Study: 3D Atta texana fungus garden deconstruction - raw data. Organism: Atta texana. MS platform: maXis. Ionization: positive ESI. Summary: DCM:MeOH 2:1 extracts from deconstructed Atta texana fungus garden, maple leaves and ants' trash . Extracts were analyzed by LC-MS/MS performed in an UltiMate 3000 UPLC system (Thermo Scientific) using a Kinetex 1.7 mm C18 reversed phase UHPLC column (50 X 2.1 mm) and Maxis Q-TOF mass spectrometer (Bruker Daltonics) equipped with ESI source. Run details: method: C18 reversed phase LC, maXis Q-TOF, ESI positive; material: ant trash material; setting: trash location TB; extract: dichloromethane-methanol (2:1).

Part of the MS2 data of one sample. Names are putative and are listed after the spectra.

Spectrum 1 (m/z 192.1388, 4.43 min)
119.050 999 C8H7O+ (C4H11N lost)
109.067 223
135.041 150
119.088 108
120.064 87
192.138 61 C12H18NO+ precursor
106.074 60
107.053 57
190.092 55
135.119 55
Spectrum 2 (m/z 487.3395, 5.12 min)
165.090 999 C10H13O2+
147.116 464 C11H15+
201.128 442 C14H17O+
133.101 417 C10H13+
107.086 396 C8H11+
203.178 390
137.097 382 C9H13O+
183.116 373 C14H15+
187.109 372
161.132 361 C12H17+
Spectrum 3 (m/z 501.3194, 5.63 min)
455.314 999 C29H43O4+ (CH2O2 lost)
501.319 590 C30H45O6+ precursor
385.306 353
427.320 336 C28H43O3+ (C2H2O3 lost)
193.121 336 C12H17O2+
456.318 291
428.325 183
437.305 156 C29H41O3+ (CH2O2 + H2O lost)
483.314 150
135.081 124 C9H11O+
Spectrum 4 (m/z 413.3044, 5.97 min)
211.148 999 C16H19+
197.132 826 C15H17+
157.100 662
251.179 623 C19H23+
183.115 589
279.208 577
199.148 513 C15H19+
225.163 481 C17H21+
185.132 472 C14H17+
209.133 454 C16H17+
Spectrum 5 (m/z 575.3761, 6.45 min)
575.374 999 C28H56NaO10+ precursor
407.188 208 C16H32NaO10+
517.372 79
408.191 40
349.182 33 C14H30NaO8+
518.371 19
350.186 6
Spectrum 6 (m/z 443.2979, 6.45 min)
275.110 999 C10H20NaO7+
443.297 898 C22H44NaO7+ precursor
276.114 83
385.291 61 C20H42NaO5+ (C2H2O2 lost)
217.105 40
Spectrum 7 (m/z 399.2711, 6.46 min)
399.272 999 C20H40NaO6+ precursor
231.084 153 C8H16NaO6+
341.268 46
232.089 15
137.094 12 C7H14NaO+
159.119 9
161.095 9 C11H13O+
342.268 7
135.082 5
135.116 5
Spectrum 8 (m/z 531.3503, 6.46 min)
531.350 999 C26H52NaO9+ precursor
363.162 509 C14H28NaO9+
473.345 89
364.166 64
305.159 58 C14H25O7+
474.346 40
Spectrum 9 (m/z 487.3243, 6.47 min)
319.136 999 C12H24NaO8+
487.324 909 C24H48NaO8+ precursor
429.321 127 C24H45O6+ (H3NaO2 lost)
320.139 120
261.133 116 C12H21O6+
189.164 43 C14H21+
123.114 35
95.086 31
175.146 31
Spectrum 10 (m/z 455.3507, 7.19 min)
219.175 999 C15H23O+
177.164 408 C13H21+
175.149 251 C13H19+
149.061 170
191.107 158 C12H15O2+
220.178 155
161.130 152
217.158 144 C15H21O+
189.163 143 C14H21+
455.352 138 C30H47O3+ precursor
Spectrum 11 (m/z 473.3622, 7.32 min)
437.339 999 C30H45O2+ (2 H2O lost)
438.348 255 C30H46O2+•
455.350 195 C30H47O3+ (H2O lost)
299.198 145
427.323 111
419.334 111
135.079 104
231.175 82 C16H23O+
205.159 77 C14H21O+
189.167 75
Spectrum 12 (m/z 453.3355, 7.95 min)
149.096 999 C10H13O+
435.327 883 C30H43O2+ (H2O lost)
201.091 663 C13H13O2+
219.211 454 C16H27+
175.075 422 C11H11O2+
137.133 404 C10H17+
109.101 402 C8H13+
191.107 368 C12H15O2+
123.117 357 C9H15+
393.313 322 C28H41O+ (C2H4O2 lost)
Spectrum 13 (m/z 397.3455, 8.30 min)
211.148 999 C16H19+
379.335 671 C28H43+ (H2O lost)
199.147 650 C15H19+
197.132 544 C15H17+
225.163 539 C17H21+
213.164 500 C16H21+
157.102 479 C12H13+
239.179 440 C18H23+
253.195 409 C19H25+
159.117 398 C12H15+
Spectrum 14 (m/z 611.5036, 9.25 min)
611.501 999 C40H67O4+ precursor
203.180 419 C15H23+
189.163 363 C14H21+
593.487 261
177.164 255 C13H21+
249.185 244 C16H25O2+
175.149 222
221.190 209 C15H25O+
135.117 168 C10H15+
231.175 163 C16H23O+
Spectrum 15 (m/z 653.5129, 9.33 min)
189.163 999 C14H21+
653.512 844 C42H69O5+ precursor
217.157 514
423.361 323 C30H47O+
271.208 316
235.169 309 C15H23O2+
177.163 306 C13H21+
135.119 296
191.178 243
407.329 235 C29H43O+
Spectrum 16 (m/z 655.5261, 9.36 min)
280.265 999 C18H34NO+
251.237 779 C17H31O+
145.062 775 C5H9N2O3+
308.258 730 C19H34NO2+
233.227 479 C17H29+
423.359 450 C25H47N2O3+
395.291 419 C22H39N2O4+
413.304 333
326.268 276 C19H36NO3+
281.270 238
Spectrum 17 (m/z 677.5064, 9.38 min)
677.507 999 C37H70N2NaO7+ precursor
435.282 251 C22H40N2NaO5+
590.474 193 C34H65NNaO5+ (C3H5NO2 lost)
591.477 60
348.252 40
659.497 39 C37H68N2NaO6+ (H2O lost)
436.288 38
660.499 34
417.272 26 C22H38N2NaO4+
572.471 17
Spectrum 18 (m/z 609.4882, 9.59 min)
165.092 999 C10H13O2+
181.122 298 C11H17O2+
217.123 169 C14H17O2+
111.046 100
166.095 95
203.107 94 C13H15O2+
163.111 93 C11H15O+
177.089 66
427.358 62 C29H47O2+
175.073 48
Spectrum 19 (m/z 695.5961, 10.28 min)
175.149 999 C13H19+
421.345 631 C30H45O+
191.182 183
403.331 151
439.353 135
176.148 128
135.118 121 C10H15+
299.238 117 C21H31O+
422.357 107
189.163 101 C14H21+

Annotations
1 (192.1388): Ion formula C12H18NO+; adduct and structure open. Confidence 1.00.
2 (487.3395): C30H47O5+; most likely C30H46O5 as [M+H]+. No structure assigned. Class: Prenol lipids.
3 (501.3194): C30H45O6+; most likely C30H44O6 as [M+H]+. No structure assigned. Confidence 0.93.
4 (413.3044): Ion formula C27H41O3+; adduct and structure open. Class: Steroids and steroid derivatives.
5 (575.3761): C28H56NaO10+; most likely C28H56O10 as [M+Na]+. No structure assigned. Class: Carboxylic acids and derivatives.
Structure candidates for C28H56O10 [M+Na]+, most likely first: 0.45 CCCCCCCCCCCCOCCOCCOCCOCCOCCOCCOCCOCC(=O)O; 0.05 CCCCCCCCCCCCOC(=O)COCCOCCOCCOCCOCCOCCOCCO (in silico); 0.50 not listed
6 (443.2979): C22H44NaO7+; most likely C22H44O7 as [M+Na]+. No structure assigned.
Structure candidates for C22H44O7 [M+Na]+, most likely first: 0.30 3,6,9,12,15-Pentaoxaheptacosanoicacid, CCCCCCCCCCCCOCCOCCOCCOCCOCC(=O)O; 0.06 CCCCCCCCCCCCOC(=O)COCCOCCOCCOCCO (in silico); 0.64 not listed
7 (399.2711): C20H40NaO6+; most likely C20H40O6 as [M+Na]+. No structure assigned. Class: Carboxylic acids and derivatives.
Structure candidates for C20H40O6 [M+Na]+, most likely first: 0.12 2-[2-[2-(2-dodecoxyethoxy)ethoxy]ethoxy]acetic acid, CCCCCCCCCCCCOCCOCCOCCOCC(=O)O; 0.88 not listed
8 (531.3503): C26H52NaO9+; most likely C26H52O9 as [M+Na]+. No structure assigned. Confidence 0.99.
9 (487.3243): C24H48NaO8+; most likely C24H48O8 as [M+Na]+. No structure assigned.
Structure candidates for C24H48O8 [M+Na]+, most likely first: 0.12 3,6,9,12,15,18-Hexaoxatriacontanoic acid, CCCCCCCCCCCCOCCOCCOCCOCCOCCOCC(=O)O; 0.05 CCCCCCCCCCCCOC(=O)COCCOCCOCCOCCOCCO (in silico); 0.83 not listed
10 (455.3507): C30H47O3+; most likely C30H46O3 as [M+H]+. No structure assigned. Class: Prenol lipids. Confidence 0.95.
11 (473.3622): C30H49O4+; most likely C30H48O4 as [M+H]+. No structure assigned.
12 (453.3355): Ion formula C30H45O3+; adduct and structure open. Confidence 1.00.
13 (397.3455): Ion formula C28H45O+; adduct and structure open. Class: Steroids and steroid derivatives.
14 (611.5036): Ion formula C40H67O4+; adduct and structure open. Confidence 0.96.
15 (653.5129): C42H69O5+; most likely C42H68O5 as [M+H]+. No structure assigned. Class: Prenol lipids.
Structure candidates for C42H68O5 [M+H]+, most likely first: 0.24 CCCCCCCCCCCC(=O)OC1CCC2(C)C(CCC3(C)C2C(=O)C=C2C4CC(C)(C(=O)O)CCC4(C)CCC23C)C1(C)C; 0.04 CCCCCCCCCCCC(=O)OC1CCC2(C)C(CCC3(C)C2C(=O)C=C2C4CC(C)(C)CCC4(C(=O)O)CCC23C)C1(C)C (in silico); 0.72 not listed
16 (655.5261): C37H71N2O7+; most likely C37H70N2O7 as [M+H]+. No structure assigned.
Structure candidates for C37H70N2O7 [M+H]+, most likely first: 0.49 CC(C)CCCCCCCCCCCC(=O)OC(CCCCCCCCCCCC(C)C)CC(=O)NCC(=O)NC(CO)C(=O)O; 0.05 NAGlySer 15:0/17:0, CCCCCCCCCCCCCCC(=O)OC(CCCCCCCC)CCCCCCCC(=O)NCC(=O)NC(CO)C(=O)O; 0.46 not listed
17 (677.5064): C37H70N2NaO7+; most likely C37H70N2O7 as [M+Na]+. No structure assigned. Class: Carboxylic acids and derivatives.
Structure candidates for C37H70N2O7 [M+Na]+, most likely first: 0.48 CC(C)CCCCCCCCCCCC(=O)OC(CCCCCCCCCCCC(C)C)CC(=O)NCC(=O)NC(CO)C(=O)O; 0.07 NAGlySer 15:0/17:0, CCCCCCCCCCCCCCC(=O)OC(CCCCCCCC)CCCCCCCC(=O)NCC(=O)NC(CO)C(=O)O; 0.05 CCCC(C)CCCCCCCCCC(CC(=O)NCC(=O)NC(CO)C(=O)O)OC(=O)CCCCCCCCCCCC(C)C; 0.40 not listed
18 (609.4882): Ion formula C40H65O4+; adduct and structure open.
19 (695.5961): Ion formula C46H79O4+; adduct and structure open.
